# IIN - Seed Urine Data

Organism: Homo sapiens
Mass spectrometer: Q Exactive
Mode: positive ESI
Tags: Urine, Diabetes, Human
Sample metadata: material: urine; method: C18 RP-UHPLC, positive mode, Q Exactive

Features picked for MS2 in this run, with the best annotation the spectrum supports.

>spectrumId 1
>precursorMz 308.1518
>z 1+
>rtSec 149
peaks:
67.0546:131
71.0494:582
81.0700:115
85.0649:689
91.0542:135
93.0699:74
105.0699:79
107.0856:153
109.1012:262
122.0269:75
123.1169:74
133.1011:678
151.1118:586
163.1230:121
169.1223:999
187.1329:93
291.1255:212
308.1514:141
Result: Composition C13H26NO5S+; not identified further. (p = 0.98).
Fragment ions: m/z 67.0546 C5H7+; m/z 71.0494 C4H7O+; m/z 81.0700 C6H9+; m/z 85.0649 C5H9O+; m/z 91.0542 C7H7+; m/z 93.0699 C7H9+; m/z 105.0699 C8H9+; m/z 107.0856 C8H11+; m/z 109.1012 C8H13+; m/z 122.0269 C3H8NO2S+; m/z 123.1169 C9H15+; m/z 133.1011 C10H13+; m/z 151.1118 C10H15O+; m/z 169.1223 C10H17O2+; m/z 187.1329 C10H19O3+; m/z 291.1255 C13H23O5S+ (NH3 lost); m/z 308.1514 C13H26NO5S+ precursor

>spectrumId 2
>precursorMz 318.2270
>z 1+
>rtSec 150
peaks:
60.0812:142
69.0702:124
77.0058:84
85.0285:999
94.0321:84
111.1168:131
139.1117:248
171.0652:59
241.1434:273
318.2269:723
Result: acylcarnitine; CAR 9:0;O; C16H31NO5; [M+H]+.
Fragment ions: m/z 60.0812 C3H10N+; m/z 69.0702 C5H9+; m/z 85.0285 C4H5O2+; m/z 111.1168 C8H15+; m/z 139.1117 C9H15O+; m/z 171.0652 C8H11O4+; m/z 241.1434 C13H21O4+ (C3H11NO lost); m/z 318.2269 C16H32NO5+ precursor

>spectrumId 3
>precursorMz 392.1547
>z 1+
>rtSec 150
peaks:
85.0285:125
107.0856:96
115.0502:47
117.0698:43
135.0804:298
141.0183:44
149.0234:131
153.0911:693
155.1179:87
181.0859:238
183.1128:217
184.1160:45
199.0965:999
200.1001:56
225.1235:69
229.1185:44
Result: C16H26NO10+; most likely C16H22O10 as [M+NH4]+. No structure assigned. (p = 0.97).
Fragment ions: m/z 85.0285 C4H5O2+; m/z 107.0856 C8H11+; m/z 117.0698 C9H9+; m/z 135.0804 C9H11O+; m/z 141.0183 C6H5O4+; m/z 149.0234 C8H5O3+; m/z 153.0911 C9H13O2+; m/z 181.0859 C10H13O3+; m/z 199.0965 C10H15O4+

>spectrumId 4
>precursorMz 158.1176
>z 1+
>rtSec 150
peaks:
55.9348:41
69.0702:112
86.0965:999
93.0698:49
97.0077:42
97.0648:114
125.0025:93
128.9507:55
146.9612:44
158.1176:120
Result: Composition C8H16NO2+; not identified further. (p = 0.99).
Fragment ions: m/z 69.0702 C5H9+ (C3H7NO2 lost); m/z 86.0965 C5H12N+ (C3H4O2 lost); m/z 93.0698 C7H9+ (CH7NO2 lost); m/z 97.0648 C6H9O+ (C2H7NO lost); m/z 158.1176 C8H16NO2+ precursor
Structure candidates for C8H15NO2 [M+H]+, most likely first: 4-amino-5-methylheptane-2,3-dione, CCC(C)C(N)C(=O)C(C)=O: 0.10; not listed: 0.90

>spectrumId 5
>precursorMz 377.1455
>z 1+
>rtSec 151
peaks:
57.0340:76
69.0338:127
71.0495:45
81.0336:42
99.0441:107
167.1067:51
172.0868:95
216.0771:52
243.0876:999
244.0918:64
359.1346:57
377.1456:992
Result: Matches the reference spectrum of Riboflavin. Formula C17H20N4O6, ion [M+H]+, structure Cc1cc2nc3c(O)nc(=O)nc-3n(CC(O)C(O)C(O)CO)c2cc1C.
Fragment ions: m/z 57.0340 C3H5O+; m/z 69.0338 C4H5O+; m/z 71.0495 C4H7O+; m/z 81.0336 C5H5O+; m/z 99.0441 C5H7O2+; m/z 172.0868 C10H10N3+; m/z 216.0771 C11H10N3O2+; m/z 243.0876 C12H11N4O2+ (*n1c2nc(=O)nc(O)c-2nc2cc(C)c(C)cc21); m/z 359.1346 C17H19N4O5+ (H2O lost); m/z 377.1456 C17H21N4O6+ precursor

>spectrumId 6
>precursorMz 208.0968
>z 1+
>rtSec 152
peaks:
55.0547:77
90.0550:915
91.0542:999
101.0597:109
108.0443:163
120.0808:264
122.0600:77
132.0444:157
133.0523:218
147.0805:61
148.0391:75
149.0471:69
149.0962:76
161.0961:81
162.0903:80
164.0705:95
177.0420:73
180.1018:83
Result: C11H14NO3+; most likely C11H13NO3 as [M+H]+. No structure assigned. (p = 0.94).
Fragment ions: m/z 55.0547 C4H7+; m/z 90.0550 C3H8NO2+; m/z 91.0542 C7H7+; m/z 101.0597 C5H9O2+; m/z 108.0443 C6H6NO+; m/z 120.0808 C8H10N+ (C3H4O3 lost); m/z 122.0600 C7H8NO+ (C4H6O2 lost); m/z 132.0444 C8H6NO+ (C3H8O2 lost); m/z 133.0523 C8H7NO+•; m/z 147.0805 C10H11O+ (CH3NO2 lost); m/z 148.0391 C8H6NO2+ (C3H8O lost); m/z 149.0962 C10H13O+ (CHNO2 lost); m/z 164.0705 C9H10NO2+ (C2H4O lost); m/z 180.1018 C10H14NO2+ (CO lost)
Structure candidates for C11H13NO3 [M+H]+, most likely first: phenylacetylalanine, CC(NC(=O)Cc1ccccc1)C(=O)O: 0.20; not listed: 0.80

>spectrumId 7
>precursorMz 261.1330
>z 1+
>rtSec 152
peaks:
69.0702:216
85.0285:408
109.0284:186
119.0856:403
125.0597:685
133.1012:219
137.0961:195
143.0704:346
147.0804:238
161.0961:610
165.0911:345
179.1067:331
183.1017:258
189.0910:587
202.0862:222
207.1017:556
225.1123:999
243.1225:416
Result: C12H21O6+; most likely C12H20O6 as [M+H]+. No structure assigned. (p = 0.98).
Fragment ions: m/z 69.0702 C5H9+; m/z 85.0285 C4H5O2+; m/z 109.0284 C6H5O2+; m/z 119.0856 C9H11+; m/z 125.0597 C7H9O2+; m/z 133.1012 C10H13+; m/z 137.0961 C9H13O+; m/z 143.0704 C7H11O3+; m/z 147.0804 C10H11O+; m/z 161.0961 C11H13O+; m/z 165.0911 C10H13O2+ (C2H8O4 lost); m/z 179.1067 C11H15O2+ (CH6O4 lost); m/z 183.1017 C10H15O3+ (C2H6O3 lost); m/z 189.0910 C12H13O2+ (H8O4 lost); m/z 207.1017 C12H15O3+ (3 H2O lost); m/z 225.1123 C12H17O4+ (2 H2O lost); m/z 243.1225 C12H19O5+ (H2O lost)

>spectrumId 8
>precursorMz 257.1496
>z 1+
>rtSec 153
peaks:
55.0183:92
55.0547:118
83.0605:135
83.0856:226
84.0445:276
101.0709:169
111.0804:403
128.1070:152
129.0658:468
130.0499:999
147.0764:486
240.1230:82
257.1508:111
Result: Composition C12H21N2O4+; not identified further. (p = 1.00).
Fragment ions: m/z 55.0183 C3H3O+; m/z 55.0547 C4H7+; m/z 83.0605 C4H7N2+; m/z 83.0856 C6H11+; m/z 84.0445 C4H6NO+; m/z 101.0709 C4H9N2O+; m/z 111.0804 C7H11O+; m/z 128.1070 C7H14NO+; m/z 129.0658 C5H9N2O2+; m/z 130.0499 C5H8NO3+; m/z 147.0764 C5H11N2O3+; m/z 240.1230 C12H18NO4+ (NH3 lost); m/z 257.1508 C12H21N2O4+ precursor

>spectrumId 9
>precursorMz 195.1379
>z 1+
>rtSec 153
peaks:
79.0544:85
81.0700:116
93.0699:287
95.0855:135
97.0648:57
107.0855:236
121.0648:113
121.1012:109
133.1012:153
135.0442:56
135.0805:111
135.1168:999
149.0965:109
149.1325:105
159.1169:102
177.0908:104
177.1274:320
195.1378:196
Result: Composition C12H19O2+; not identified further. (p = 1.00).
Fragment ions: m/z 79.0544 C6H7+; m/z 81.0700 C6H9+; m/z 93.0699 C7H9+; m/z 95.0855 C7H11+; m/z 97.0648 C6H9O+ (C6H10O lost); m/z 107.0855 C8H11+ (C4H8O2 lost); m/z 121.0648 C8H9O+ (C4H10O lost); m/z 121.1012 C9H13+ (C3H6O2 lost); m/z 133.1012 C10H13+ (C2H6O2 lost); m/z 135.0805 C9H11O+ (C3H8O lost); m/z 135.1168 C10H15+ (C2H4O2 lost); m/z 149.0965 C10H13O+ (C2H6O lost); m/z 149.1325 C11H17+ (CH2O2 lost); m/z 159.1169 C12H15+ (2 H2O lost); m/z 177.1274 C12H17O+ (H2O lost); m/z 195.1378 C12H19O2+ precursor

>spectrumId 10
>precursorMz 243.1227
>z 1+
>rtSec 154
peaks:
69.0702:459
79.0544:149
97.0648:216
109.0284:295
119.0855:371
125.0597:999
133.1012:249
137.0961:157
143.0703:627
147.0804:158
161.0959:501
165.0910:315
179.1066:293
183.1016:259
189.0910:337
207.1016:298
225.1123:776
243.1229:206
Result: Composition C12H19O5+; not identified further. (p = 1.00).
Fragment ions: m/z 69.0702 C5H9+; m/z 79.0544 C6H7+; m/z 97.0648 C6H9O+; m/z 109.0284 C6H5O2+; m/z 119.0855 C9H11+; m/z 125.0597 C7H9O2+; m/z 133.1012 C10H13+; m/z 137.0961 C9H13O+; m/z 143.0703 C7H11O3+; m/z 147.0804 C10H11O+ (C2H8O4 lost); m/z 161.0959 C11H13O+ (CH6O4 lost); m/z 165.0910 C10H13O2+ (C2H6O3 lost); m/z 179.1066 C11H15O2+ (CH2O2 + H2O lost); m/z 183.1016 C10H15O3+ (C2H4O2 lost); m/z 189.0910 C12H13O2+ (3 H2O lost); m/z 207.1016 C12H15O3+ (2 H2O lost); m/z 225.1123 C12H17O4+ (H2O lost); m/z 243.1229 C12H19O5+ precursor

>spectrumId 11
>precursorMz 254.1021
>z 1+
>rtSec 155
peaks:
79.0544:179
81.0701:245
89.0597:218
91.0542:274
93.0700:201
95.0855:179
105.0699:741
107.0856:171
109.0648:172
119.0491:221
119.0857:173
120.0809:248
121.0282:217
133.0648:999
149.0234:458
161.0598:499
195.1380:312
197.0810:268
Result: C12H16NO5+; most likely C12H15NO5 as [M+H]+. No structure assigned. (p = 0.76).
Fragment ions: m/z 79.0544 C6H7+; m/z 81.0701 C6H9+; m/z 89.0597 C4H9O2+; m/z 91.0542 C7H7+; m/z 93.0700 C7H9+; m/z 95.0855 C7H11+; m/z 105.0699 C8H9+; m/z 107.0856 C8H11+; m/z 109.0648 C7H9O+; m/z 119.0491 C8H7O+; m/z 119.0857 C9H11+; m/z 120.0809 C8H10N+; m/z 121.0282 C7H5O2+; m/z 133.0648 C9H9O+; m/z 149.0234 C8H5O3+; m/z 161.0598 C10H9O2+ (C2H7NO3 lost); m/z 197.0810 C10H13O4+ (C2H3NO lost)

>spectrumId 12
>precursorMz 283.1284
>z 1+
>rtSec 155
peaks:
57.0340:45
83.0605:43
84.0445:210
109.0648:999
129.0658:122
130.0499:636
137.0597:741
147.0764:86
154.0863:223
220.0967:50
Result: Level 3: related to the [M+H]+ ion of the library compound, CC=CC=CC(=O)NC(CCC(N)=O)C(=O)O, with +C2H2O (+42.0106 Da). That gives C13H18N2O5 ([M+H]+). The formula is firmer than the structure.
Fragment ions: m/z 57.0340 C3H5O+; m/z 83.0605 C4H7N2+; m/z 84.0445 C4H6NO+; m/z 109.0648 C7H9O+; m/z 129.0658 C5H9N2O2+; m/z 130.0499 C5H8NO3+; m/z 137.0597 C8H9O2+; m/z 147.0764 C5H11N2O3+; m/z 154.0863 C8H12NO2+

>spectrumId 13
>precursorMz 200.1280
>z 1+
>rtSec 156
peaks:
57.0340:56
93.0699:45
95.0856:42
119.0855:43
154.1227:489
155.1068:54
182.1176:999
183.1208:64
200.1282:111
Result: Composition C10H18NO3+; not identified further. (p = 1.00).
Fragment ions: m/z 57.0340 C3H5O+; m/z 93.0699 C7H9+; m/z 95.0856 C7H11+; m/z 119.0855 C9H11+ (CH7NO3 lost); m/z 154.1227 C9H16NO+ (CH2O2 lost); m/z 155.1068 C9H15O2+ (CH3NO lost); m/z 182.1176 C10H16NO2+ (H2O lost); m/z 200.1282 C10H18NO3+ precursor

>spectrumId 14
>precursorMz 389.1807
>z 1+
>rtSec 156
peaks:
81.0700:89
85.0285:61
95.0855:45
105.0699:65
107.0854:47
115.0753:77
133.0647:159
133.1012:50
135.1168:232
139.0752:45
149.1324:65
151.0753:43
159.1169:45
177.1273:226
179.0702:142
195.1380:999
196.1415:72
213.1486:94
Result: C18H29O9+; most likely C18H28O9 as [M+H]+. No structure assigned. (p = 0.92).
Fragment ions: m/z 81.0700 C6H9+; m/z 85.0285 C4H5O2+; m/z 95.0855 C7H11+; m/z 105.0699 C8H9+; m/z 107.0854 C8H11+; m/z 115.0753 C6H11O2+; m/z 133.0647 C9H9O+; m/z 133.1012 C10H13+; m/z 135.1168 C10H15+; m/z 139.0752 C8H11O2+; m/z 149.1324 C11H17+; m/z 151.0753 C9H11O2+; m/z 159.1169 C12H15+; m/z 177.1273 C12H17O+; m/z 179.0702 C10H11O3+; m/z 195.1380 C12H19O2+; m/z 213.1486 C12H21O3+

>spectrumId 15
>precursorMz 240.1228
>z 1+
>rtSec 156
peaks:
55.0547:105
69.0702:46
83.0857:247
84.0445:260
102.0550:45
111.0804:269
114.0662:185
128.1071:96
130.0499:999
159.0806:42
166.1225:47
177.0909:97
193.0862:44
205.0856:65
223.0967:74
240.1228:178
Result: Composition C12H18NO4+; not identified further. (p = 1.00).
Fragment ions: m/z 55.0547 C4H7+; m/z 69.0702 C5H9+; m/z 83.0857 C6H11+; m/z 84.0445 C4H6NO+; m/z 102.0550 C4H8NO2+; m/z 111.0804 C7H11O+; m/z 128.1071 C7H14NO+; m/z 130.0499 C5H8NO3+; m/z 159.0806 C11H11O+ (CH7NO3 lost); m/z 166.1225 C10H16NO+ (C2H2O3 lost); m/z 177.0909 C11H13O2+ (CH5NO2 lost); m/z 193.0862 C11H13O3+ (CH5NO lost); m/z 205.0856 C12H13O3+ (H2O + NH3 lost); m/z 223.0967 C12H15O4+ (NH3 lost); m/z 240.1228 C12H18NO4+ precursor

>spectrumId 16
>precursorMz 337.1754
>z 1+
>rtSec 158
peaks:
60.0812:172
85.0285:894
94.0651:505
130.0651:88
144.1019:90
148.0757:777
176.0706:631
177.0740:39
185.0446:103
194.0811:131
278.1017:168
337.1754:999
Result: C17H25N2O5+; most likely C17H24N2O5 as [M+H]+. No structure assigned. (p = 0.90).
Fragment ions: m/z 60.0812 C3H10N+; m/z 85.0285 C4H5O2+; m/z 94.0651 C6H8N+; m/z 130.0651 C9H8N+; m/z 144.1019 C7H14NO2+; m/z 148.0757 C9H10NO+; m/z 176.0706 C10H10NO2+; m/z 185.0446 C8H9O5+; m/z 194.0811 C10H12NO3+; m/z 278.1017 C14H16NO5+ (C3H9N lost); m/z 337.1754 C17H25N2O5+ precursor
Structure candidates for C17H24N2O5 [M+H]+, most likely first: C[N+](C)(C)CC(CC(=O)[O-])OC(=O)CCC(=O)Nc1ccccc1 (in silico): 0.22; not listed: 0.78

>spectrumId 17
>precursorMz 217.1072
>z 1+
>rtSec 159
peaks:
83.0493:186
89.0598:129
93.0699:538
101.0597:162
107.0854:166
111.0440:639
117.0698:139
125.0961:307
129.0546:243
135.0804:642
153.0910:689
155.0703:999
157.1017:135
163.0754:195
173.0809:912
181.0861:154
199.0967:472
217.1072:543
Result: Composition C10H17O5+; not identified further. (p = 0.97).
Fragment ions: m/z 83.0493 C5H7O+; m/z 89.0598 C4H9O2+; m/z 93.0699 C7H9+; m/z 101.0597 C5H9O2+; m/z 107.0854 C8H11+; m/z 111.0440 C6H7O2+; m/z 117.0698 C9H9+; m/z 125.0961 C8H13O+ (C2H4O4 lost); m/z 129.0546 C6H9O3+ (C4H8O2 lost); m/z 135.0804 C9H11O+ (CH6O4 lost); m/z 153.0910 C9H13O2+ (CH2O2 + H2O lost); m/z 155.0703 C8H11O3+ (C2H6O2 lost); m/z 163.0754 C10H11O2+ (3 H2O lost); m/z 173.0809 C8H13O4+ (C2H4O lost); m/z 181.0861 C10H13O3+ (2 H2O lost); m/z 199.0967 C10H15O4+ (H2O lost); m/z 217.1072 C10H17O5+ precursor

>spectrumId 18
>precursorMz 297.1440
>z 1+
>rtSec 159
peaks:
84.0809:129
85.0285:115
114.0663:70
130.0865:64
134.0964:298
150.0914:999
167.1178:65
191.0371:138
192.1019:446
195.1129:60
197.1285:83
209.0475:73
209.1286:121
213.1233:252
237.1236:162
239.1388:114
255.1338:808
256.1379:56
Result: C14H21N2O5+; most likely C14H20N2O5 as [M+H]+. No structure assigned. (p = 0.89).
Fragment ions: m/z 84.0809 C5H10N+; m/z 85.0285 C4H5O2+; m/z 130.0865 C6H12NO2+; m/z 134.0964 C9H12N+; m/z 150.0914 C9H12NO+; m/z 167.1178 C9H15N2O+; m/z 192.1019 C11H14NO2+; m/z 195.1129 C10H15N2O2+; m/z 197.1285 C10H17N2O2+; m/z 209.1286 C11H17N2O2+ (C3H4O3 lost); m/z 213.1233 C10H17N2O3+ (C4H4O2 lost); m/z 237.1236 C12H17N2O3+ (C2H4O2 lost); m/z 239.1388 C12H19N2O3+ (C2H2O2 lost); m/z 255.1338 C12H19N2O4+ (C2H2O lost)

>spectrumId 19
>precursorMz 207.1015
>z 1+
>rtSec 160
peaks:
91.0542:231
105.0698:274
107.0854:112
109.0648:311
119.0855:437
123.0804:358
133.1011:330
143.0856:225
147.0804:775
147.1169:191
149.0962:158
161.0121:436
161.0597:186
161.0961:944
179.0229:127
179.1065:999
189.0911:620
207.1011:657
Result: Composition C12H15O3+; not identified further. (p = 1.00).
Fragment ions: m/z 91.0542 C7H7+; m/z 105.0698 C8H9+; m/z 107.0854 C8H11+; m/z 109.0648 C7H9O+ (C5H6O2 lost); m/z 119.0855 C9H11+ (C3H4O3 lost); m/z 123.0804 C8H11O+ (C4H4O2 lost); m/z 133.1011 C10H13+ (C2H2O3 lost); m/z 143.0856 C11H11+ (CH2O2 + H2O lost); m/z 147.0804 C10H11O+ (C2H4O2 lost); m/z 149.0962 C10H13O+ (C2H2O2 lost); m/z 161.0597 C10H9O2+ (C2H6O lost); m/z 161.0961 C11H13O+ (CH2O2 lost); m/z 179.1065 C11H15O2+ (CO lost); m/z 189.0911 C12H13O2+ (H2O lost); m/z 207.1011 C12H15O3+ precursor

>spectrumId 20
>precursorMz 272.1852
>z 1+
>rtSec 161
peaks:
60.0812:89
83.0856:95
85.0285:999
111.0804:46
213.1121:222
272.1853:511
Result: Lipid: CAR 7:1 (C14H25NO4, [M+H]+).
Fragment ions: m/z 60.0812 C3H10N+; m/z 83.0856 C6H11+; m/z 85.0285 C4H5O2+; m/z 111.0804 C7H11O+; m/z 213.1121 C11H17O4+ (C3H9N lost); m/z 272.1853 C14H26NO4+ precursor

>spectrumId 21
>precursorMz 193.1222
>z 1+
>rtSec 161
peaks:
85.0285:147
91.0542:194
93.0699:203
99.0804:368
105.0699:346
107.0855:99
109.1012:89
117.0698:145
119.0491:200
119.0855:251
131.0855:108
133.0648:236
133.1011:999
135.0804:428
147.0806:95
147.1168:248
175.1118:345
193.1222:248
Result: Composition C12H17O2+; not identified further. (p = 0.99).
Fragment ions: m/z 85.0285 C4H5O2+; m/z 91.0542 C7H7+; m/z 93.0699 C7H9+; m/z 99.0804 C6H11O+ (C6H6O lost); m/z 105.0699 C8H9+ (C4H8O2 lost); m/z 107.0855 C8H11+ (C4H6O2 lost); m/z 109.1012 C8H13+ (C4H4O2 lost); m/z 117.0698 C9H9+ (C3H8O2 lost); m/z 119.0491 C8H7O+ (C4H10O lost); m/z 119.0855 C9H11+ (C3H6O2 lost); m/z 131.0855 C10H11+ (C2H6O2 lost); m/z 133.0648 C9H9O+ (C3H8O lost); m/z 133.1011 C10H13+ (C2H4O2 lost); m/z 135.0804 C9H11O+ (C3H6O lost); m/z 147.0806 C10H11O+ (C2H6O lost); m/z 147.1168 C11H15+ (CH2O2 lost); m/z 175.1118 C12H15O+ (H2O lost); m/z 193.1222 C12H17O2+ precursor

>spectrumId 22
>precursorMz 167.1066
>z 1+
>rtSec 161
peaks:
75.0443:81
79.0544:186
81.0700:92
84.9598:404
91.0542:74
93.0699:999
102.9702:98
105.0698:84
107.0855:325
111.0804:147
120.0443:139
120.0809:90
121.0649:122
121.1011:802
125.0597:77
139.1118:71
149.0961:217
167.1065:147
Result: Composition C10H15O2+; not identified further. (p = 1.00).
Fragment ions: m/z 75.0443 C3H7O2+ (C7H8 lost); m/z 79.0544 C6H7+ (C4H8O2 lost); m/z 81.0700 C6H9+ (C4H6O2 lost); m/z 91.0542 C7H7+ (C3H8O2 lost); m/z 93.0699 C7H9+ (C3H6O2 lost); m/z 105.0698 C8H9+ (C2H6O2 lost); m/z 107.0855 C8H11+ (C2H4O2 lost); m/z 111.0804 C7H11O+ (C3H4O lost); m/z 121.0649 C8H9O+ (C2H6O lost); m/z 121.1011 C9H13+ (CH2O2 lost); m/z 125.0597 C7H9O2+ (C3H6 lost); m/z 139.1118 C9H15O+ (CO lost); m/z 149.0961 C10H13O+ (H2O lost); m/z 167.1065 C10H15O2+ precursor

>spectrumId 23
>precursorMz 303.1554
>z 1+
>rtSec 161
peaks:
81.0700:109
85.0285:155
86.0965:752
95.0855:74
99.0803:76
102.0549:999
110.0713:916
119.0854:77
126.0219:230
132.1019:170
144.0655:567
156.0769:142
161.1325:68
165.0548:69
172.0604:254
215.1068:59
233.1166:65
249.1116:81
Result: C13H23N2O6+; most likely C13H22N2O6 as [M+H]+. No structure assigned. (p = 0.90).
Fragment ions: m/z 81.0700 C6H9+; m/z 85.0285 C4H5O2+; m/z 86.0965 C5H12N+; m/z 95.0855 C7H11+; m/z 99.0803 C6H11O+; m/z 102.0549 C4H8NO2+; m/z 119.0854 C9H11+; m/z 132.1019 C6H14NO2+; m/z 144.0655 C6H10NO3+; m/z 161.1325 C12H17+; m/z 165.0548 C9H9O3+; m/z 172.0604 C7H10NO4+

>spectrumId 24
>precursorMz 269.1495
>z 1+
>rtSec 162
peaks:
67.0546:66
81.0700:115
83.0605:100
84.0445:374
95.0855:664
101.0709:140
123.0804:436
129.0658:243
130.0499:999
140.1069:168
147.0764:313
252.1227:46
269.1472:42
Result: C13H21N2O4+; most likely C13H20N2O4 as [M+H]+. No structure assigned. (p = 0.75).
Fragment ions: m/z 67.0546 C5H7+; m/z 81.0700 C6H9+; m/z 83.0605 C4H7N2+; m/z 84.0445 C4H6NO+; m/z 95.0855 C7H11+; m/z 101.0709 C4H9N2O+; m/z 123.0804 C8H11O+; m/z 129.0658 C5H9N2O2+; m/z 130.0499 C5H8NO3+; m/z 140.1069 C8H14NO+; m/z 147.0764 C5H11N2O3+; m/z 252.1227 C13H18NO4+ (NH3 lost); m/z 269.1472 C13H21N2O4+ precursor

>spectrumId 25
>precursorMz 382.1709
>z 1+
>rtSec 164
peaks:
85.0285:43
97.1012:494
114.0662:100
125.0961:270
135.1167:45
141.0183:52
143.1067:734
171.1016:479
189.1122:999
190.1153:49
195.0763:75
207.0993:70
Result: C15H28NO10+; most likely C15H24O10 as [M+NH4]+. No structure assigned. (p = 0.97).
Fragment ions: m/z 85.0285 C4H5O2+; m/z 97.1012 C7H13+; m/z 125.0961 C8H13O+; m/z 135.1167 C10H15+; m/z 141.0183 C6H5O4+; m/z 143.1067 C8H15O2+; m/z 171.1016 C9H15O3+; m/z 189.1122 C9H17O4+

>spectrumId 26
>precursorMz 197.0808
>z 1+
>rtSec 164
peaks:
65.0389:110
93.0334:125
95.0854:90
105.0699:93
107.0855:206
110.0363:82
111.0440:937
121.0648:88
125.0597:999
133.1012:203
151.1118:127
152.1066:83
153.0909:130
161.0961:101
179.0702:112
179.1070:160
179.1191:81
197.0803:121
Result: C10H13O4+; most likely C10H12O4 as [M+H]+. No structure assigned. (p = 0.96).
Fragment ions: m/z 65.0389 C5H5+; m/z 93.0334 C6H5O+; m/z 95.0854 C7H11+; m/z 105.0699 C8H9+ (C2H4O4 lost); m/z 107.0855 C8H11+ (C2H2O4 lost); m/z 111.0440 C6H7O2+ (C4H6O2 lost); m/z 121.0648 C8H9O+ (C2H4O3 lost); m/z 125.0597 C7H9O2+ (C3H4O2 lost); m/z 153.0909 C9H13O2+ (CO2 lost); m/z 179.0702 C10H11O3+ (H2O lost); m/z 197.0803 C10H13O4+ precursor
Structure candidates for C10H12O4 [M+H]+, most likely first: 4-ethoxy-3-methoxybenzoic acid, CCOc1ccc(C(=O)O)cc1OC: 0.08; Ethyl vanillate, CCOC(=O)c1ccc(O)c(OC)c1: 0.07; not listed: 0.85

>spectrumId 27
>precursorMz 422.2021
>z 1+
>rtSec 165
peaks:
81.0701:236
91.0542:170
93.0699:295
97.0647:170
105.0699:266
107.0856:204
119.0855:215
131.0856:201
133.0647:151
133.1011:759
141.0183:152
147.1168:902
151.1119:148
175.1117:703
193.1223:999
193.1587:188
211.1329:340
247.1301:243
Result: C18H32NO10+; most likely C18H28O10 as [M+NH4]+. No structure assigned. (p = 0.80).
Fragment ions: m/z 81.0701 C6H9+; m/z 91.0542 C7H7+; m/z 93.0699 C7H9+; m/z 97.0647 C6H9O+; m/z 105.0699 C8H9+; m/z 107.0856 C8H11+; m/z 119.0855 C9H11+; m/z 131.0856 C10H11+; m/z 133.0647 C9H9O+; m/z 133.1011 C10H13+; m/z 141.0183 C6H5O4+; m/z 147.1168 C11H15+; m/z 151.1119 C10H15O+; m/z 175.1117 C12H15O+; m/z 193.1223 C12H17O2+; m/z 193.1587 C13H21O+; m/z 211.1329 C12H19O3+

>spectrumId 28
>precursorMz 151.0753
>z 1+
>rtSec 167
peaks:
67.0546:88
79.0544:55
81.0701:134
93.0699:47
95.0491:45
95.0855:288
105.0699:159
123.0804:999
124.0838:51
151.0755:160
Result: Composition C9H11O2+; not identified further. (p = 1.00).
Fragment ions: m/z 67.0546 C5H7+ (C4H4O2 lost); m/z 79.0544 C6H7+ (C3H4O2 lost); m/z 81.0701 C6H9+ (C3H2O2 lost); m/z 93.0699 C7H9+ (C2H2O2 lost); m/z 95.0491 C6H7O+ (C3H4O lost); m/z 95.0855 C7H11+ (C2O2 lost); m/z 105.0699 C8H9+ (CH2O2 lost); m/z 123.0804 C8H11O+ (CO lost); m/z 151.0755 C9H11O2+ precursor

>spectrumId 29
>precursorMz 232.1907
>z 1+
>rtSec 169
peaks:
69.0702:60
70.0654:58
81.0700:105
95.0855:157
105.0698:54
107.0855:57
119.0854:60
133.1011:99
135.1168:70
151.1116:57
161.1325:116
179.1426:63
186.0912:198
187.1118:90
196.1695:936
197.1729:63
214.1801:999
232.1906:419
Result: C12H26NO3+; most likely C12H25NO3 as [M+H]+. No structure assigned. (p = 0.81).
Fragment ions: m/z 69.0702 C5H9+; m/z 70.0654 C4H8N+; m/z 81.0700 C6H9+; m/z 95.0855 C7H11+; m/z 105.0698 C8H9+; m/z 107.0855 C8H11+; m/z 119.0854 C9H11+; m/z 133.1011 C10H13+ (C2H13NO3 lost); m/z 135.1168 C10H15+ (C2H11NO3 lost); m/z 151.1116 C10H15O+ (C2H11NO2 lost); m/z 161.1325 C12H17+ (H9NO3 lost); m/z 179.1426 C12H19O+ (2 H2O + NH3 lost); m/z 196.1695 C12H22NO+ (2 H2O lost); m/z 214.1801 C12H24NO2+ (H2O lost); m/z 232.1906 C12H26NO3+ precursor
